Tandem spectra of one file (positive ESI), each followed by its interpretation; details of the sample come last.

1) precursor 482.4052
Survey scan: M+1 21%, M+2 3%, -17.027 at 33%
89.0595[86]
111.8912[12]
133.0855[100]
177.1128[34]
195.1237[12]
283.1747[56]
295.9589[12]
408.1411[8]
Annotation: Ion C25H56NO7+, likely [M+NH4]+ of C25H52O7; structure open. Likely class: Organooxygen compounds. (p = 0.92). Retention 21.9 min. CE 30.
Peak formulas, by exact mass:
- 283.1747: C12H27O7+ (loss of C13H29N)
Possible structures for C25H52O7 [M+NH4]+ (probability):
- 0.28 CCCCCCCCCCCCCOCCOCCOCCOCCOCCOCCO
- 0.06 CCCCCCCCCCCC(C)OCCOCCOCCOCCOCCOCCO (in silico)
- 0.66 none of these

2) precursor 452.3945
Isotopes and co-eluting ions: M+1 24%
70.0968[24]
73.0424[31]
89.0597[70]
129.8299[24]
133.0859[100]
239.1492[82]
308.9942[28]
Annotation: Ion C24H54NO6+, likely [M+NH4]+ of C24H50O6; structure open. Likely class: Organooxygen compounds. (p = 0.93). Retention 21.8 min. CE 30.
Peak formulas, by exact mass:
- 239.1492: C10H23O6+
Possible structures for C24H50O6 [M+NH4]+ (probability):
- 0.30 CCCCCCCCCCCCCCOCCOCCOCCOCCOCCO
- 0.06 CCCCCCCCCCCCC(C)OCCOCCOCCOCCOCCO (in silico)
- 0.03 CCCCCCCCCCCC(CC)OCCOCCOCCOCCOCCO (in silico)
- 0.61 none of these

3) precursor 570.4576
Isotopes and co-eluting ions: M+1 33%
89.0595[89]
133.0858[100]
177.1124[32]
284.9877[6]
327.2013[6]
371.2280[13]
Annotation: Ion C29H64NO9+, likely [M+NH4]+ of C29H60O9; structure open. Likely class: Organooxygen compounds. (p = 0.95). Retention 21.9 min. CE 30.
Peak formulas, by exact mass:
- 89.0595: C4H9O2+
- 133.0858: C6H13O3+
- 177.1124: C8H17O4+
- 327.2013: C14H31O8+
Possible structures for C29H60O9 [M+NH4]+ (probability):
- 0.26 CCCCCCCCCCCC(C)OCCOCCOCCOCCOCCOCCOCCOCCO
- 0.14 CCCCCCCCCCCCCOCCOCCOCCOCCOCCOCCOCCOCCO
- 0.04 CCCCCCCCCCC(CC)OCCOCCOCCOCCOCCOCCOCCOCCO (in silico)
- 0.03 CCCCCCC(CCCCCC)OCCOCCOCCOCCOCCOCCOCCOCCO (in silico)
- 0.53 none of these

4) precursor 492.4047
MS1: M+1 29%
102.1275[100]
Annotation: Ion formula probably C30H54NO4+. (p = 0.72). Retention 21.9 min. CE 30.
Peak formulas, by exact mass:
- 102.1275: C6H16N+

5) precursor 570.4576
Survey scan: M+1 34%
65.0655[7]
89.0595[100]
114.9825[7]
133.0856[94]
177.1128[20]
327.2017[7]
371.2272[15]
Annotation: Ion C29H64NO9+, likely [M+NH4]+ of C29H60O9; structure open. Likely class: Organooxygen compounds. (p = 0.95). Retention 22.0 min. CE 30.
Peak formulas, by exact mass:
- 89.0595: C4H9O2+
- 133.0856: C6H13O3+
- 327.2017: C14H31O8+
- 371.2272: C16H35O9+ (loss of C13H29N)
Possible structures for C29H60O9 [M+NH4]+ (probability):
- 0.26 CCCCCCCCCCCC(C)OCCOCCOCCOCCOCCOCCOCCOCCO
- 0.14 CCCCCCCCCCCCCOCCOCCOCCOCCOCCOCCOCCOCCO
- 0.04 CCCCCCCCCCC(CC)OCCOCCOCCOCCOCCOCCOCCOCCO (in silico)
- 0.03 CCCCCCC(CCCCCC)OCCOCCOCCOCCOCCOCCOCCOCCO (in silico)
- 0.53 none of these

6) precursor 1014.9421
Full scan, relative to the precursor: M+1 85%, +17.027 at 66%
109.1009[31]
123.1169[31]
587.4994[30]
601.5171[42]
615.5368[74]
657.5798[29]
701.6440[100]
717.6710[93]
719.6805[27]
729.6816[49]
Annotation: The ion is C65H124NO6+. Likely class: Glycerolipids. (p = 1.00). Retention 21.9 min. CE 30.
Peak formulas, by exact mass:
- 109.1009: C8H13+
- 123.1169: C9H15+
- 601.5171: C39H69O4+
- 657.5798: C43H77O4+
- 701.6440: C46H85O4+

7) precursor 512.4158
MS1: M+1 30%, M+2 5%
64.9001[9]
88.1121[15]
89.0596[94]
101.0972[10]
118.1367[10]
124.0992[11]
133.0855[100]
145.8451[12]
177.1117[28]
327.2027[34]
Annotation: Ion C26H58NO8+, likely [M+NH4]+ of C26H54O8; structure open. Likely class: Organooxygen compounds. (p = 0.94). Retention 22.0 min. CE 30.
Peak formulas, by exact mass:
- 89.0596: C4H9O2+
- 133.0855: C6H13O3+
- 177.1117: C8H17O4+
Possible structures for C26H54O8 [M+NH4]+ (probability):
- 0.30 Dodecylheptaglycol, CCCCCCCCCCCCOCCOCCOCCOCCOCCOCCOCCO
- 0.05 CCCCCCCCCCC(C)OCCOCCOCCOCCOCCOCCOCCO (in silico)
- 0.65 none of these

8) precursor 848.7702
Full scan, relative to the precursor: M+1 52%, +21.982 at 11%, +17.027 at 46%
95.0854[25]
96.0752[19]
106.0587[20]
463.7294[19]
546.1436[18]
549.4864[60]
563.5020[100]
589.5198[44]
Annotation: Level 3: TG 50:2 | C53H98O6 | [M+NH4]+. Retention 21.9 min. CE 30.
Peak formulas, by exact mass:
- 95.0854: C7H11+
- 549.4864: C35H65O4+
- 563.5020: C36H67O4+

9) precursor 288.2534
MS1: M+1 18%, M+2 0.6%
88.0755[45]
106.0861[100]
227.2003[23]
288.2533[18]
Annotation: Level 2: Lauryl diethanolamide | C16H33NO3 | [M+H]+ | CCCCCCCCCCCC(=O)N(CCO)CCO Branching and double-bond position are not determined by this spectrum. (Fatty Acyls). Retention 22.0 min. CE 30.
Peak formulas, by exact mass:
- 88.0755: C4H10NO+
- 106.0861: C4H12NO2+ (loss of C12H22O)
- 227.2003: C14H27O2+ (loss of C2H7NO)
- 288.2533: C16H34NO3+ (precursor)

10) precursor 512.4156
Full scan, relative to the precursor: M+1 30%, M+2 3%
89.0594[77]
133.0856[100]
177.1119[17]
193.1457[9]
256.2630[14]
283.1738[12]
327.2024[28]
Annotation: Ion C26H58NO8+, likely [M+NH4]+ of C26H54O8; structure open. Likely class: Organooxygen compounds. (p = 0.95). Retention 21.9 min. CE 30.
Peak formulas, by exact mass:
- 89.0594: C4H9O2+
- 133.0856: C6H13O3+
- 177.1119: C8H17O4+
- 256.2630: C16H34NO+
- 283.1738: C12H27O7+
Possible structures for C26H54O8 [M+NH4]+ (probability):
- 0.30 Dodecylheptaglycol, CCCCCCCCCCCCOCCOCCOCCOCCOCCOCCOCCO
- 0.05 CCCCCCCCCCC(C)OCCOCCOCCOCCOCCOCCOCCO (in silico)
- 0.65 none of these

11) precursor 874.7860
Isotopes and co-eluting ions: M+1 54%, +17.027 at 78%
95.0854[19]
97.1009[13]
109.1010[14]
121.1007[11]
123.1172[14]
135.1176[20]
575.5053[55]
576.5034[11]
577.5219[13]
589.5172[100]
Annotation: [M+NH4]+ of TG 52:3, C55H100O6 (rule-based lipid annotation). Retention 22.0 min. CE 30.
Peak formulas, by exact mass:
- 95.0854: C7H11+
- 97.1009: C7H13+
- 109.1010: C8H13+
- 121.1007: C9H13+
- 123.1172: C9H15+
- 135.1176: C10H15+
- 589.5172: C38H69O4+

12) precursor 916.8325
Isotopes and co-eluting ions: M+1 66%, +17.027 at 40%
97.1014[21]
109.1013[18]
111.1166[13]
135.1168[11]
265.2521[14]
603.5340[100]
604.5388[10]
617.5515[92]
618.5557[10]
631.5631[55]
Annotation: [M+NH4]+ of TG 55:3, C58H106O6 (rule-based lipid annotation). Retention 21.8 min. CE 30.
Peak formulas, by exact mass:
- 97.1014: C7H13+
- 109.1013: C8H13+
- 111.1166: C8H15+
- 135.1168: C10H15+
- 265.2521: C18H33O+
- 603.5340: C39H71O4+
- 631.5631: C41H75O4+

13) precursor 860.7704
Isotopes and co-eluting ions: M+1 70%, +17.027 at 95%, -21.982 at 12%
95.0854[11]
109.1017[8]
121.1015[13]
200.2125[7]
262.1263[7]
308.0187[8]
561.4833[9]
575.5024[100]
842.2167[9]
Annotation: [M+NH4]+ of TG 51:3, C54H98O6 (rule-based lipid annotation). Retention 21.9 min. CE 30.
Peak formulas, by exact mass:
- 95.0854: C7H11+
- 109.1017: C8H13+
- 121.1015: C9H13+
- 575.5024: C37H67O4+

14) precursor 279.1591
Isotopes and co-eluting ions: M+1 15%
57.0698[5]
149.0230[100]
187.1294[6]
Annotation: The ion is C16H23O4+. Likely class: Benzene and substituted derivatives. (p = 0.98). Retention 21.9 min. CE 30.
Peak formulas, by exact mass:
- 57.0698: C4H9+
- 149.0230: C8H5O3+ (loss of C8H18O)
Possible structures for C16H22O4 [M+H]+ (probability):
- 0.32 Dibutyl phthalate, CCCCOC(=O)c1ccccc1C(=O)OCCCC
- 0.10 Diisobutyl phthalate, CC(C)COC(=O)c1ccccc1C(=O)OCC(C)C
- 0.07 Octyl hydrogen phthalate, CCCCCCCCOC(=O)c1ccccc1C(=O)O
- 0.51 none of these

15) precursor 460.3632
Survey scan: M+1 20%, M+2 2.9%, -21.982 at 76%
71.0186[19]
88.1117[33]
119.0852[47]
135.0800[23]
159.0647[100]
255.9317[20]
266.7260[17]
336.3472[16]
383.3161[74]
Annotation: The ion is C25H50NO6+. Likely class: Glycerolipids. (p = 0.99). Retention 21.8 min. CE 30.
Peak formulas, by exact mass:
- 119.0852: C9H11+
- 135.0800: C9H11O+
- 159.0647: C7H11O4+

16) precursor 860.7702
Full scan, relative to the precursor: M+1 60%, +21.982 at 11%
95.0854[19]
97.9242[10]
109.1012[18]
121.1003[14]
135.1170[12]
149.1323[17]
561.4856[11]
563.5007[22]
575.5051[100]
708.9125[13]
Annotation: Lipid: TG 51:3 (C54H98O6, [M+NH4]+). Retention 22.0 min. CE 30.
Peak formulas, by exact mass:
- 95.0854: C7H11+
- 109.1012: C8H13+
- 121.1003: C9H13+
- 135.1170: C10H15+
- 149.1323: C11H17+
- 561.4856: C36H65O4+
- 563.5007: C36H67O4+

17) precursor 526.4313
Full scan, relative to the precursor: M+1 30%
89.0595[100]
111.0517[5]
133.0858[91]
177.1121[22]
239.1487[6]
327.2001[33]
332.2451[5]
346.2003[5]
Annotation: Ion C27H60NO8+, likely [M+NH4]+ of C27H56O8; structure open. Likely class: Organooxygen compounds. (p = 0.98). Retention 21.9 min. CE 30.
Peak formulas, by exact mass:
- 239.1487: C10H23O6+
- 327.2001: C14H31O8+ (loss of C13H29N)
Possible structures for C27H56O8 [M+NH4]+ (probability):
- 0.19 CCCCCCCCCCCCCOCCOCCOCCOCCOCCOCCOCCO
- 0.10 CCCCCCCCCCCC(C)OCCOCCOCCOCCOCCOCCOCCO (in silico)
- 0.71 none of these

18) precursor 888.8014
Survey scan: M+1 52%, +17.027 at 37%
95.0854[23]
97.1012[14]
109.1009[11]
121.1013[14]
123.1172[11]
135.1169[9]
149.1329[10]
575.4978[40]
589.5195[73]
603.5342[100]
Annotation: Level 3: TG 53:3 | C56H102O6 | [M+NH4]+. Sum composition; the individual chains are not resolved. Retention 21.9 min. CE 30.
Peak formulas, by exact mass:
- 95.0854: C7H11+
- 97.1012: C7H13+
- 109.1009: C8H13+
- 121.1013: C9H13+
- 123.1172: C9H15+
- 135.1169: C10H15+
- 149.1329: C11H17+
- 589.5195: C38H69O4+
- 603.5342: C39H71O4+

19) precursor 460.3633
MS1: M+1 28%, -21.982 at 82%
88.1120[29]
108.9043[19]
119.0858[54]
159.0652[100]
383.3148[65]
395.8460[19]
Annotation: The ion is C25H50NO6+. (p = 0.96). Retention 21.9 min. CE 30.
Peak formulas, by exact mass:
- 119.0858: C9H11+
- 159.0652: C7H11O4+
- 383.3148: C23H43O4+ (loss of C2H7NO2)

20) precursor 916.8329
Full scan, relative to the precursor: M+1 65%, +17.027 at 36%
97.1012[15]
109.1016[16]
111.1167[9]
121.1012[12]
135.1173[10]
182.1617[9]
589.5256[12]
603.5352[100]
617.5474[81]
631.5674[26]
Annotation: triacylglycerol; TG 55:3; C58H106O6; [M+NH4]+. Retention 21.9 min. CE 30.
Peak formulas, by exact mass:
- 97.1012: C7H13+
- 109.1016: C8H13+
- 111.1167: C8H15+
- 121.1012: C9H13+
- 135.1173: C10H15+
- 603.5352: C39H71O4+
- 617.5474: C40H73O4+

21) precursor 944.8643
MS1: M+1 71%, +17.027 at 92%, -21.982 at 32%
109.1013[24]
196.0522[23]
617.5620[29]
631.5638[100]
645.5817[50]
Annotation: Level 3: TG 57:3 | C60H110O6 | [M+NH4]+. Retention 21.9 min. CE 30.
Peak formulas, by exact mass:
- 109.1013: C8H13+
- 196.0522: C13H8O2+•
- 631.5638: C41H75O4+
- 645.5817: C42H77O4+

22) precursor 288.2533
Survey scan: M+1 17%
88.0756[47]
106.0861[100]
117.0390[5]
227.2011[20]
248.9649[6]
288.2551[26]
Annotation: [M+H]+ of C16H33NO3: Lauryl diethanolamide, CCCCCCCCCCCC(=O)N(CCO)CCO, or an isomer much like it. Likely class: Fatty Acyls. (p = 0.99). Retention 21.8 min. CE 30.
Peak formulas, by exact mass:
- 88.0756: C4H10NO+
- 106.0861: C4H12NO2+ (loss of C12H22O)
- 288.2551: C16H34NO3+ (precursor)
Possible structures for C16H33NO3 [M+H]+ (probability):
- 0.16 Lauryl diethanolamide, CCCCCCCCCCCC(=O)N(CCO)CCO
- 0.84 none of these

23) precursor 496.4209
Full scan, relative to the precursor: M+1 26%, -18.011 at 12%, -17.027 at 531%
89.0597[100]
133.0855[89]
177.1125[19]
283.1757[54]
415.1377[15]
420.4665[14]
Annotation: Ion C26H58NO7+, likely [M+NH4]+ of C26H54O7; structure open. Likely class: Organooxygen compounds. (p = 0.91). Retention 21.9 min. CE 30.
Possible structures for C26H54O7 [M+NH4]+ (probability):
- 0.30 3,6,9,12,15,18-Hexaoxadotriacontan-1-ol, CCCCCCCCCCCCCCOCCOCCOCCOCCOCCOCCO
- 0.07 CCCCCCCCCCCCC(C)OCCOCCOCCOCCOCCOCCO (in silico)
- 0.63 none of these

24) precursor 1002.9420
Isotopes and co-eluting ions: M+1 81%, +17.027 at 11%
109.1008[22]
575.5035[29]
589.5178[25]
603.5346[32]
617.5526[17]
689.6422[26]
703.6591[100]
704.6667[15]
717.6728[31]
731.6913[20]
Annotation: Lipid: TG 61:2 (C64H120O6, [M+NH4]+). Retention 21.9 min. CE 30.
Peak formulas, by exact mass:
- 109.1008: C8H13+
- 575.5035: C37H67O4+
- 589.5178: C38H69O4+
- 603.5346: C39H71O4+
- 689.6422: C45H85O4+
- 703.6591: C46H87O4+
- 717.6728: C47H89O4+
- 731.6913: C48H91O4+

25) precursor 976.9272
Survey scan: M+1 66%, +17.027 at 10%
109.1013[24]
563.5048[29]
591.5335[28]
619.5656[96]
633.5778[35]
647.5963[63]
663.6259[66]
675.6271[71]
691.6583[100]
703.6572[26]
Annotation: Lipid: TG 59:1 (C62H118O6, [M+NH4]+). Retention 22.0 min. CE 30.
Peak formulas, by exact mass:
- 109.1013: C8H13+
- 591.5335: C38H71O4+
- 619.5656: C40H75O4+
- 647.5963: C42H79O4+
- 663.6259: C43H83O4+
- 675.6271: C44H83O4+
- 691.6583: C45H87O4+
- 703.6572: C46H87O4+

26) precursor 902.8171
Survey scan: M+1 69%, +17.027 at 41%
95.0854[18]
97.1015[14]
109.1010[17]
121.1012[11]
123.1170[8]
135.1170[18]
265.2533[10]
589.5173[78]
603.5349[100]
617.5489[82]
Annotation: triacylglycerol; TG 54:3; C57H104O6; [M+NH4]+. Sum composition; the individual chains are not resolved. Retention 21.9 min. CE 30.
Peak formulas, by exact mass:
- 95.0854: C7H11+
- 97.1015: C7H13+
- 109.1010: C8H13+
- 121.1012: C9H13+
- 123.1170: C9H15+
- 135.1170: C10H15+
- 589.5173: C38H69O4+
- 603.5349: C39H71O4+
- 617.5489: C40H73O4+

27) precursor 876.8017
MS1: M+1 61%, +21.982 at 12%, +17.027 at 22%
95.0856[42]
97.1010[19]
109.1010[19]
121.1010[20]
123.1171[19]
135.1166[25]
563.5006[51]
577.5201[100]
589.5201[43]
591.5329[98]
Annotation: [M+NH4]+ of TG 52:2, C55H102O6 (rule-based lipid annotation). Only the total of carbons and double bonds is known. Retention 22.0 min. CE 30.
Peak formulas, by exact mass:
- 95.0856: C7H11+
- 97.1010: C7H13+
- 109.1010: C8H13+
- 121.1010: C9H13+
- 123.1171: C9H15+
- 135.1166: C10H15+
- 591.5329: C38H71O4+

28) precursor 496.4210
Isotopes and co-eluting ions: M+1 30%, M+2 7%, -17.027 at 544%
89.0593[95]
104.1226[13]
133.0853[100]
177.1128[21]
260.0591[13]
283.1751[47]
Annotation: Ion C26H58NO7+, likely [M+NH4]+ of C26H54O7; structure open. Likely class: Organooxygen compounds. (p = 0.90). Retention 21.8 min. CE 30.
Peak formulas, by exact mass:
- 283.1751: C12H27O7+
Possible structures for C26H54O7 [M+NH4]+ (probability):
- 0.30 3,6,9,12,15,18-Hexaoxadotriacontan-1-ol, CCCCCCCCCCCCCCOCCOCCOCCOCCOCCOCCO
- 0.07 CCCCCCCCCCCCC(C)OCCOCCOCCOCCOCCOCCO (in silico)
- 0.63 none of these

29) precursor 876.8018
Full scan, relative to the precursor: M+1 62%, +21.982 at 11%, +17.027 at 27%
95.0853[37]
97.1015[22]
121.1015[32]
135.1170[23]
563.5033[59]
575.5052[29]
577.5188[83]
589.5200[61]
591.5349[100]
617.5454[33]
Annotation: [M+NH4]+ of TG 52:2, C55H102O6 (rule-based lipid annotation). Retention 21.9 min. CE 30.
Peak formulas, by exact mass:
- 95.0853: C7H11+
- 97.1015: C7H13+
- 121.1015: C9H13+
- 135.1170: C10H15+
- 563.5033: C36H67O4+
- 577.5188: C37H69O4+
- 591.5349: C38H71O4+

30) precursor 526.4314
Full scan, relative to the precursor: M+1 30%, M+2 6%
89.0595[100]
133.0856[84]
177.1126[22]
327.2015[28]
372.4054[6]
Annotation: Ion C27H60NO8+, likely [M+NH4]+ of C27H56O8; structure open. Likely class: Organooxygen compounds. (p = 0.98). Retention 22.0 min. CE 30.
Peak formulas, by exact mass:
- 327.2015: C14H31O8+ (loss of C13H29N)
Possible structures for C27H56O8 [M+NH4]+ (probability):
- 0.19 CCCCCCCCCCCCCOCCOCCOCCOCCOCCOCCOCCO
- 0.10 CCCCCCCCCCCC(C)OCCOCCOCCOCCOCCOCCOCCO (in silico)
- 0.71 none of these

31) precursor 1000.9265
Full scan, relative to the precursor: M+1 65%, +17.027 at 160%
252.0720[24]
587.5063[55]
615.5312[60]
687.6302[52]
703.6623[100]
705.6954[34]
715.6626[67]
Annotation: Level 3: TG 61:3 | C64H118O6 | [M+NH4]+. Retention 21.9 min. CE 30.

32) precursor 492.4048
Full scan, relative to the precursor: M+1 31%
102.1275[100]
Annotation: Ion formula probably C30H54NO4+. (p = 0.73). Retention 22.0 min. CE 30.
Peak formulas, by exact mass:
- 102.1275: C6H16N+

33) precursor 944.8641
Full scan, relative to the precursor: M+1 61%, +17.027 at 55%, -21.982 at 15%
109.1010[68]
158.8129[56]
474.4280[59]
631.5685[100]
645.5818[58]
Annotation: [M+NH4]+ of TG 57:3, C60H110O6 (rule-based lipid annotation). Retention 22.0 min. CE 30.
Peak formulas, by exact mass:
- 109.1010: C8H13+
- 645.5818: C42H77O4+

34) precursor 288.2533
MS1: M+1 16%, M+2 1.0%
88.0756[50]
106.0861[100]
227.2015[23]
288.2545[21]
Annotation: [M+H]+ of C16H33NO3: Lauryl diethanolamide, CCCCCCCCCCCC(=O)N(CCO)CCO, or an isomer much like it. Likely class: Fatty Acyls. (p = 0.99). Retention 21.9 min. CE 30.
Peak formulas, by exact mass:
- 88.0756: C4H10NO+
- 106.0861: C4H12NO2+ (loss of C12H22O)
- 288.2545: C16H34NO3+ (precursor)
Possible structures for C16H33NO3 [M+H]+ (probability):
- 0.16 Lauryl diethanolamide, CCCCCCCCCCCC(=O)N(CCO)CCO
- 0.84 none of these

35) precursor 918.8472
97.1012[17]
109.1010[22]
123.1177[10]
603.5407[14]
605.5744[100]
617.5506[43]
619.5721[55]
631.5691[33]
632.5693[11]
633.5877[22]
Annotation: The ion is C58H112NO6+. Likely class: Glycerolipids. (p = 0.97). Retention 21.9 min. CE 30.
Peak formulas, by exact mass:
- 97.1012: C7H13+
- 109.1010: C8H13+
- 617.5506: C40H73O4+

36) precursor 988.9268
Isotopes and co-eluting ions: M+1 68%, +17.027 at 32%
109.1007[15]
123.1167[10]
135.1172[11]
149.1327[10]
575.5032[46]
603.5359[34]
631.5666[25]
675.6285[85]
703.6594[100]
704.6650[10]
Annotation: Level 3: TG 60:2 | C63H118O6 | [M+NH4]+. Sum composition; the individual chains are not resolved. Retention 22.0 min. CE 30.
Peak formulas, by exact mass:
- 109.1007: C8H13+
- 123.1167: C9H15+
- 135.1172: C10H15+
- 149.1327: C11H17+
- 575.5032: C37H67O4+
- 631.5666: C41H75O4+
- 675.6285: C44H83O4+
- 703.6594: C46H87O4+

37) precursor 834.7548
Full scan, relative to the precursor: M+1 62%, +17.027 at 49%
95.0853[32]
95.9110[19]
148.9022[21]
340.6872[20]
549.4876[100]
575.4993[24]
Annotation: triacylglycerol; TG 49:2; C52H96O6; [M+NH4]+. Retention 21.9 min. CE 30.
Peak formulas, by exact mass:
- 95.0853: C7H11+
- 549.4876: C35H65O4+

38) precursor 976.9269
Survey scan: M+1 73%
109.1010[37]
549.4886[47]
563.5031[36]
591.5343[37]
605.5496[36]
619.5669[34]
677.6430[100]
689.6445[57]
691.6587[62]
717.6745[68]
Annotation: triacylglycerol; TG 59:1; C62H118O6; [M+NH4]+. Only the total of carbons and double bonds is known. Retention 21.9 min. CE 30.
Peak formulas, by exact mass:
- 109.1010: C8H13+
- 563.5031: C36H67O4+
- 591.5343: C38H71O4+
- 605.5496: C39H73O4+
- 677.6430: C44H85O4+
- 689.6445: C45H85O4+
- 691.6587: C45H87O4+
- 717.6745: C47H89O4+

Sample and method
Organism: Caenorhabditis elegans
Mass spectrometer: Thermo Orbitrap ID-X Tribrid
Time: day 1 adult
Genotype: wild type
Method: positive mode lipidomics, C18
Medium: NGM plates with OP50, 51 mM NaCl
Material: whole worms (day 1 adults)
Sample: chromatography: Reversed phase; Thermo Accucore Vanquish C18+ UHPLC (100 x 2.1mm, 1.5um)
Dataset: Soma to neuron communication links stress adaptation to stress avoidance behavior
